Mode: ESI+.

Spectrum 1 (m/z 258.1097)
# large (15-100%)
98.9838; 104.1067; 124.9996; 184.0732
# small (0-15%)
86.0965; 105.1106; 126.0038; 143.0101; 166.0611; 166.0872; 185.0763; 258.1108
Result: C8H20NO6P, seen as [M+H]+. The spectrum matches Glycero-3-phosphocholine, C(COP(=O)([O-])OCC(O)CO)[N+](C)(C)C (MSI level 2). tR 0.3 min.
Fragment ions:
  m/z 86.0965 C5H12N+ (loss of C3H9O6P)
  m/z 98.9838 H4O4P+ (loss of C8H17NO2)
  m/z 104.1067 C5H14NO+ choline
  m/z 124.9996 C2H6O4P+ (loss of C6H15NO2)
  m/z 184.0732 C5H15NO4P+ phosphocholine head group
  m/z 258.1108 C8H21NO6P+ precursor

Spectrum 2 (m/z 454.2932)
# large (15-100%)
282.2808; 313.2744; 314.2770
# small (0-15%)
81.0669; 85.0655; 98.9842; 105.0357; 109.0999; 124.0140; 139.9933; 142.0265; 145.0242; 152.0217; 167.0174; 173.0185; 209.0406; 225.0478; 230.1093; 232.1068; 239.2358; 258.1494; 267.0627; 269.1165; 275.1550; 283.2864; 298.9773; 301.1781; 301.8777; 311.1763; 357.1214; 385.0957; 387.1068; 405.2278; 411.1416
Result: Fragments are those of a lysophosphatidylethanolamine. Mass fits LPE 16:0, C21H44NO7P, as [M+H]+. The spectrum gives chain length, not branching or attachment site. tR 6.5 min.
Fragment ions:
  m/z 85.0655 C5H9O+
  m/z 239.2358 C16H31O+
  m/z 313.2744 C19H37O3+ (loss of C2H8NO4P)

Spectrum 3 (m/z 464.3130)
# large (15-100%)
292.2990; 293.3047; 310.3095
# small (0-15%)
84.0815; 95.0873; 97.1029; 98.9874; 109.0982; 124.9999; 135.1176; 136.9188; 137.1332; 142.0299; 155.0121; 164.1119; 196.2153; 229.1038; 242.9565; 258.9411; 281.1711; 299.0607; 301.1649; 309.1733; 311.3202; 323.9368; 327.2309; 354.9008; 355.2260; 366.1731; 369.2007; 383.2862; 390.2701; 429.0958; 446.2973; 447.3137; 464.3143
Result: Ion C23H47NO6P+, likely [M+H]+ of C23H46NO6P; structure open. Estimated probability 0.96. tR 6.8 min.
Candidates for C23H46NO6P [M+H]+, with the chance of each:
  CCCCCC=CCC=CCCCCCCCCNCCOP(=O)(O)OCC(O)CO (in silico): 0.14
  other: 0.86
Fragment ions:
  m/z 292.2990 C20H38N+ (loss of C3H9O6P)
  m/z 310.3095 C20H40NO+ (loss of C3H7O5P)
  m/z 464.3143 C23H47NO6P+ precursor

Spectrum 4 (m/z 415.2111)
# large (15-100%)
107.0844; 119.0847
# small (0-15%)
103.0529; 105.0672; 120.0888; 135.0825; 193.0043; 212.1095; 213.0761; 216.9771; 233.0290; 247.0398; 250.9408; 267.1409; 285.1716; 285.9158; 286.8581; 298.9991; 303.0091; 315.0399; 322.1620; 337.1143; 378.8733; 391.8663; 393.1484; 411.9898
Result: Composition C24H31O6+; not identified further. Estimated probability 0.95. tR 5.8 min.
Candidates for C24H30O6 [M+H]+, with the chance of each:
  Dimethyldibenzylidene sorbitol, Cc1ccc(C2OC3COC(c4ccc(C)c(C)c4)OC3C(C(O)CO)O2)cc1C: 0.10
  other: 0.90
Fragment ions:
  m/z 119.0847 C9H11+
  m/z 213.0761 C10H13O5+

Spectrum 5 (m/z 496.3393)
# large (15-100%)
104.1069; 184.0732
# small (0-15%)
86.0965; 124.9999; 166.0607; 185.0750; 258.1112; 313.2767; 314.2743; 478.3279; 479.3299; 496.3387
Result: lysophosphatidylcholine; LPC 16:0; C24H50NO7P; [M+H]+. Branching and the place of the chain on the backbone are not determined. tR 6.5 min.
Fragment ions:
  m/z 104.1069 C5H14NO+
  m/z 124.9999 C2H6O4P+
  m/z 184.0732 C5H15NO4P+
  m/z 496.3387 C24H51NO7P+ precursor

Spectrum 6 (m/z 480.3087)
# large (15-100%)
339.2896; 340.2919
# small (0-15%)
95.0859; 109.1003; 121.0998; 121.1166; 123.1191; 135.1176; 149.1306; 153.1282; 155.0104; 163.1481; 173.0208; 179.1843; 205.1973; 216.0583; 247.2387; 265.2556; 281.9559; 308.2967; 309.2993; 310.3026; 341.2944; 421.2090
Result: Fragments are those of a lysophosphatidylethanolamine. Mass fits LPE 18:1, C23H46NO7P, as [M+H]+. The chain is known only by its carbons and double bonds. tR 6.6 min.
Fragment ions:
  m/z 339.2896 C21H39O3+ (loss of C2H8NO4P)

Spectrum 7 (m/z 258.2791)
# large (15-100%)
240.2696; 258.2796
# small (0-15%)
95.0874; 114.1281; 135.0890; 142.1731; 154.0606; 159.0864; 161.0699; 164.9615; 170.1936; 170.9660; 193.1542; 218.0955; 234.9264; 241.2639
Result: Composition C16H36NO+; not identified further. Estimated probability 0.97. tR 6.5 min.
Fragment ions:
  m/z 114.1281 C7H16N+ (loss of C9H20O)
  m/z 240.2696 C16H34N+ (loss of H2O)
  m/z 258.2796 C16H36NO+ precursor

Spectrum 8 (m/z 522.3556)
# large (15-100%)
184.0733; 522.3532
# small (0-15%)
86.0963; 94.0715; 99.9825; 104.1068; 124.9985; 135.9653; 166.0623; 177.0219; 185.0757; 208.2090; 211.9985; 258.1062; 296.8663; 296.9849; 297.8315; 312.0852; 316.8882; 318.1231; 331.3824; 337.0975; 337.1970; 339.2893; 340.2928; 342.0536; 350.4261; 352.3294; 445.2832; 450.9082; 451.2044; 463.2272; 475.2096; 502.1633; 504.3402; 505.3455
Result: Fragments are those of a lysophosphatidylcholine. Mass fits LPC 18:1, C26H52NO7P, as [M+H]+. tR 6.7 min.
Fragment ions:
  m/z 86.0963 C5H12N+
  m/z 104.1068 C5H14NO+
  m/z 166.0623 C5H13NO3P+
  m/z 184.0733 C5H15NO4P+
  m/z 339.2893 C21H39O3+ (loss of C5H14NO4P)
  m/z 522.3532 C26H53NO7P+ precursor

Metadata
Sample origin: Homo sapiens
MS platform: maXis
Material: breast milk
Clinical group: healthy
Extract: methanol-water (4:1)
Method: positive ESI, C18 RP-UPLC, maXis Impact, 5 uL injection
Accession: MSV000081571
